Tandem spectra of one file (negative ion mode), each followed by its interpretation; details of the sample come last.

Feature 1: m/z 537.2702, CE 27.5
57.0345 1 C3H5O-, 59.0138 12 C2H3O2-, 71.0137 5 C3H3O2-,
73.0295 3 C3H5O2-, 75.0087 1 C2H3O3-, 83.0138 1 C4H3O2-,
85.0296 4 C4H5O2-, 87.0088 1 C3H3O3-, 89.0244 1 C3H5O3-,
93.0346 1 C6H5O-, 99.0087 2 C4H3O3-, 99.0450 1 C5H7O2-,
101.0245 4 C4H5O3-, 108.0217 1, 113.0245 3 C5H5O3-,
141.0165 1, 152.0118 1, 160.8930 1,
161.0456 1 C6H9O5-, 164.0479 1, 167.0350 1 C8H7O4-,
179.0713 1 C10H11O3-, 191.0563 1 C7H11O6-, 249.0606 1,
287.2236 3 C16H31O4-, 333.2073 3 C20H29O4-, 344.7036 1,
477.2509 4 C26H37O8-, 495.2615 5 C26H39O9-, 537.2705 100 C28H41O10- precursor
ID: Composition C28H41O10-; not identified further.

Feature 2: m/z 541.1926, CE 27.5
59.0138 4 C2H3O2-, 79.9573 4, 108.0214 3,
109.0295 83 C6H5O2-, 153.0193 100 C7H5O4-, 164.0479 11 C9H8O3-•,
179.0713 7 C10H11O3-, 183.1025 5 C10H15O3-, 225.1133 5 C12H17O4-,
243.1232 5, 259.0278 14, 387.1663 8 C18H27O9-,
541.1920 5 C25H33O13- precursor
ID: Likely formula C25H34O13 ([M-H]-, ion C25H33O13-).

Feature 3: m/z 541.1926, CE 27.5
59.0138 4 C2H3O2-, 79.9573 4, 108.0214 3,
109.0295 83 C6H5O2-, 153.0193 100 C7H5O4-, 164.0479 11 C9H8O3-•,
179.0713 7 C10H11O3-, 183.1025 5 C10H15O3-, 225.1133 5 C12H17O4-,
243.1232 5, 259.0278 14, 387.1663 8 C18H27O9-,
541.1920 5 C25H33O13- precursor
ID: Likely formula C25H34O13 ([M-H]-, ion C25H33O13-).

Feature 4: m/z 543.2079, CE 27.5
59.0139 9 C2H3O2-, 69.0345 6 C4H5O-, 71.0138 6 C3H3O2-,
73.0295 5 C3H5O2-, 79.0552 4, 85.0296 7 C4H5O2-,
87.0088 17 C3H3O3-, 89.0246 7 C3H5O3-, 93.0345 4 C6H5O-,
96.9600 4, 99.0087 4, 99.0451 9 C5H7O2-,
101.0243 5 C4H5O3-, 102.9859 19, 104.9816 5,
107.0501 4, 125.0245 4 C6H5O3-, 131.0349 4,
149.0456 10 C5H9O5-, 161.0456 12 C6H9O5-, 161.1336 40 C12H17-,
173.0453 5 C7H9O5-, 179.0562 28 C6H11O6-, 187.1128 10 C13H15O-,
191.0560 5 C7H11O6-, 205.1232 100 C13H17O2-, 206.1265 6,
231.1023 13, 249.1131 64 C14H17O4-, 250.1161 4,
411.1657 64, 412.1703 4, 543.2076 92 C25H35O13- precursor
ID: Likely formula C25H36O13 ([M-H]-, ion C25H35O13-).

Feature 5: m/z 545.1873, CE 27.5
59.0138 5 C2H3O2-, 164.0479 96 C9H8O3-•, 165.0515 3,
179.0713 100 C10H11O3-, 191.0562 5 C7H11O6-, 341.1239 11,
383.1350 5 C18H23O9-
ID: Likely formula C24H34O14 ([M-H]-, ion C24H33O14-).

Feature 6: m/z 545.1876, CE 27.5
59.0138 6 C2H3O2-, 164.0479 100 C9H8O3-•, 165.0512 4,
179.0713 100 C10H11O3-, 180.0744 4, 191.0564 5 C7H11O6-,
341.1235 10, 383.1359 7 C18H23O9-
ID: Likely formula C24H34O14 ([M-H]-, ion C24H33O14-).

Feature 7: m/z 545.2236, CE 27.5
59.0139 7 C2H3O2-, 69.0344 4, 71.0139 8 C3H3O2-,
73.0294 5 C3H5O2-, 80.0268 24 C5H4O-•, 85.0295 8 C4H5O2-,
87.0088 15 C3H3O3-, 89.0245 13 C3H5O3-, 93.0347 8 C6H5O-,
99.0452 7 C5H7O2-, 102.9860 11, 125.0245 5 C6H5O3-,
149.0456 39 C5H9O5-, 161.0455 9 C6H9O5-, 173.0454 6 C7H9O5-,
179.0560 20 C6H11O6-, 189.1285 64 C13H17O-, 191.0561 43 C7H11O6-,
207.1386 13, 233.1181 24 C14H17O3-, 251.1287 100 C14H19O4-,
252.1324 5, 353.1393 5, 365.1587 3,
371.1488 4, 413.1815 97, 414.1846 7,
545.2228 63 C25H37O13- precursor
ID: Likely formula C25H38O13 ([M-H]-, ion C25H37O13-).

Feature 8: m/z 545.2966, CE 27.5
59.0138 26 C2H3O2-, 67.0188 9 C4H3O-, 69.0345 3,
71.0138 15 C3H3O2-, 73.0292 4, 85.0295 11 C4H5O2-,
87.0088 12 C3H3O3-, 89.0245 9 C3H5O3-, 93.0346 52 C6H5O-,
101.0245 13 C4H5O3-, 111.0453 8 C6H7O2-, 111.0815 14 C7H11O-,
113.0246 5 C5H5O3-, 125.0246 8 C6H5O3-, 161.0454 5 C6H9O5-,
169.0141 8 C7H5O5-, 169.1234 5 C10H17O2-, 173.0455 38 C7H9O5-,
191.0561 100 C7H11O6-, 197.1183 67 C11H17O3-, 199.1337 5 C11H19O3-,
211.1339 7 C12H19O3-, 214.0636 3, 215.0714 10 C13H11O3-,
233.0663 7, 253.0929 36 C9H17O8-, 263.2014 4,
291.1965 24 C18H27O3-, 309.2070 80, 310.2109 4,
469.0539 4
ID: Composition C27H45O11-; not identified further.

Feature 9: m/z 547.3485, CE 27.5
59.0138 100 C2H3O2-, 71.0138 17 C3H3O2-, 73.0295 5 C3H5O2-,
85.0295 9 C4H5O2-, 101.0244 9 C4H5O3-, 113.0245 11 C5H5O3-,
161.0455 5 C6H9O5-, 343.2852 5, 487.3273 32,
505.3382 20 C26H49O9-
ID: Composition C28H51O10-; not identified further.

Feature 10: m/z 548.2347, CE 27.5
59.0138 43 C2H3O2-, 61.9883 100, 71.0137 4 C3H3O2-
ID: Best ion formula, uncertain: C24H38NO13-.

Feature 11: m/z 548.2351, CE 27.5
59.0138 50 C2H3O2-, 61.9883 100, 71.0138 8 C3H3O2-,
85.0296 4 C4H5O2-, 93.0346 3, 101.0244 5 C4H5O3-,
113.0244 5 C5H5O3-, 191.0565 5 C7H11O6-, 488.3304 5,
489.3445 3
ID: Best ion formula, uncertain: C24H38NO13-.

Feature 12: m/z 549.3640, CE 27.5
59.0138 100 C2H3O2-, 71.0138 16 C3H3O2-, 73.0295 4 C3H5O2-,
85.0295 9 C4H5O2-, 101.0244 8 C4H5O3-, 113.0245 11 C5H5O3-,
161.0456 3, 345.3007 6, 489.3431 36,
490.3465 4, 507.3534 19
ID: Composition C28H53O10-; not identified further.

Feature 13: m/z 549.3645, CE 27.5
59.0138 100 C2H3O2-, 71.0138 8 C3H3O2-, 85.0295 6 C4H5O2-,
101.0245 5 C4H5O3-, 113.0245 7 C5H5O3-, 345.3009 12,
489.3431 31, 507.3534 8
ID: Composition C28H53O10-; not identified further.

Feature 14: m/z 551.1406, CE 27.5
108.0217 52 C6H4O2-•, 109.0298 12 C6H5O2-, 121.0295 24 C7H5O2-,
152.0115 100 C7H4O4-•, 153.0188 5 C7H5O4-, 163.0402 4 C9H7O3-,
429.1034 34, 551.1402 74 C25H27O14- precursor
ID: Composition C25H27O14-; not identified further.

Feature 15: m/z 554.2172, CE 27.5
58.0297 9 C2H4NO-, 74.0247 14 C2H4NO2-, 86.0247 6 C3H4NO2-,
99.0565 12 C4H7N2O-, 128.0354 43 C5H6NO3-, 143.0462 61 C5H7N2O3-,
146.0458 4 C5H8NO4-, 179.0460 13 C8H7N2O3-, 181.0330 4,
182.0407 10 C7H8N3OS-, 210.0882 10 C9H12N3O3-, 254.0782 21,
272.0886 100 C16H16O2S-•, 273.0919 4, 281.1215 55,
282.1234 4, 554.2181 4 C25H36N3O9S- precursor
ID: Composition C25H36N3O9S-; not identified further.

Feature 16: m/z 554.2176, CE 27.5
58.0298 7 C2H4NO-, 74.0247 14 C2H4NO2-, 86.0247 6 C3H4NO2-,
99.0564 14 C4H7N2O-, 102.0561 3, 128.0354 45 C5H6NO3-,
135.0564 3, 143.0462 60 C5H7N2O3-, 146.0461 11 C5H8NO4-,
154.0091 5 C5H4N3OS-, 177.0337 6, 179.0463 9 C8H7N2O3-,
181.0325 3, 210.0882 10 C9H12N3O3-, 254.0781 21,
272.0886 100 C16H16O2S-•, 273.0927 5, 281.1215 65,
282.1249 4, 554.2128 4 C25H36N3O9S- precursor
ID: Composition C25H36N3O9S-; not identified further. Class: Carboxylic acids and derivatives.

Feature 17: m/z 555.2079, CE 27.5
59.0138 10 C2H3O2-, 71.0138 3, 73.0294 5 C3H5O2-,
83.0139 7 C4H3O2-, 96.9602 5, 101.0243 5 C4H5O3-,
108.0217 31 C6H4O2-•, 123.0453 12 C7H7O2-, 139.1129 7 C9H15O-,
152.0115 68 C7H4O4-•, 167.0349 100 C8H7O4-, 168.0387 4,
177.0334 3, 183.1025 10 C10H15O3-, 225.1132 12 C12H17O4-,
243.1236 12 C12H19O5-, 327.1446 4, 351.2173 5,
387.1659 9, 555.2087 7 C26H35O13- precursor
ID: Likely formula C26H36O13 ([M-H]-, ion C26H35O13-).

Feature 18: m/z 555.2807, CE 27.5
59.0138 13 C2H3O2-, 71.0139 4 C3H3O2-, 73.0294 2 C3H5O2-,
75.0086 1 C2H3O3-, 80.9651 1, 82.9607 1,
83.0137 1 C4H3O2-, 85.0296 3 C4H5O2-, 87.0086 1 C3H3O3-,
89.0243 1 C3H5O3-, 96.9599 1, 99.0087 1,
101.0243 4 C4H5O3-, 103.0036 1 C3H3O4-, 113.0243 2 C5H5O3-,
191.0553 1, 333.2071 4, 351.2172 12,
352.2208 1, 435.2401 1, 495.2600 20 C26H39O9-,
496.2638 2, 513.2697 13, 514.2714 1,
555.2807 100 C28H43O11- precursor
ID: Composition C28H43O11-; not identified further.

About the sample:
Species named by the depositors: Helianthus annuus
Mass spectrometer: Q Exactive
Project: Reference metabolome of Helianthus annuus, several tissues, redundant spectra removed
